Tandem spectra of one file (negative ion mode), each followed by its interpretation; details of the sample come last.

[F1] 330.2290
330.229 999 precursor
59.014 908 C2H3O2-
99.045 49 C5H7O2-
270.207 40 C15H28NO3- (C2H4O2 lost)
312.220 37
209.155 31
236.113 27
164.838 25
83.014 23
324.396 23
72.006 21
Interpretation: C17H32NO5-; most likely C17H33NO5 as [M-H]-. No structure assigned. (p = 0.93). CE 27.5.
Chance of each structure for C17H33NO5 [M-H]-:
- 0.16 O=C(O)CC(O)CCCCCCCCC1CCC(O)C(CO)N1 (in silico)
- 0.04 CC1NC(CCCCCC(O)CCC(O)CC(=O)O)CCC1O (in silico)
- 0.80 something else

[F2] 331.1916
331.192 999 precursor
303.197 99 C19H27O3- (CO lost)
179.072 41 C10H11O3-
287.202 33 C19H27O2- (CO2 lost)
137.024 30 C7H5O3-
273.113 30 C16H17O4- (C4H10 lost)
191.144 28 C13H19O-
313.181 21 C20H25O3- (H2O lost)
247.133 16
269.192 16 C19H25O- (CH2O3 lost)
288.138 16 C17H20O4-•
207.066 15 C11H11O4-
135.082 14 C9H11O-
152.048 14 C8H8O3-•
304.201 14
83.050 13 C5H7O-
259.207 12 C18H27O- (C2O3 lost)
219.140 11 C14H19O2-
Interpretation: The ion is C20H27O4-. (p = 1.00). CE 27.5.

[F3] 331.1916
331.191 999 precursor
298.158 381 C19H22O3-•
270.162 76 C18H22O2-•
313.181 54 C20H25O3- (H2O lost)
285.186 41 C19H25O2- (CH2O2 lost)
299.161 35
287.202 21 C19H27O2- (CO2 lost)
283.134 17 C18H19O3- (C2H8O lost)
Interpretation: The ion is C20H27O4-. Class: Prenol lipids. (p = 1.00). CE 27.5.

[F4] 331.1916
303.197 999 C19H27O3- (CO lost)
331.192 615 precursor
179.071 169 C10H11O3-
304.200 113
275.202 95 C18H27O2- (C2O2 lost)
191.145 55 C13H19O-
67.019 51 C4H3O-
164.048 39
83.050 27
207.067 24
136.017 20
Interpretation: The ion is C20H27O4-. (p = 1.00). CE 27.5.

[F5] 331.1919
331.192 999 precursor
259.098 75 C15H15O4- (C5H12 lost)
315.159 41
189.780 23
Interpretation: The ion is C20H27O4-. Class: Prenol lipids. (p = 0.99). CE 27.5.
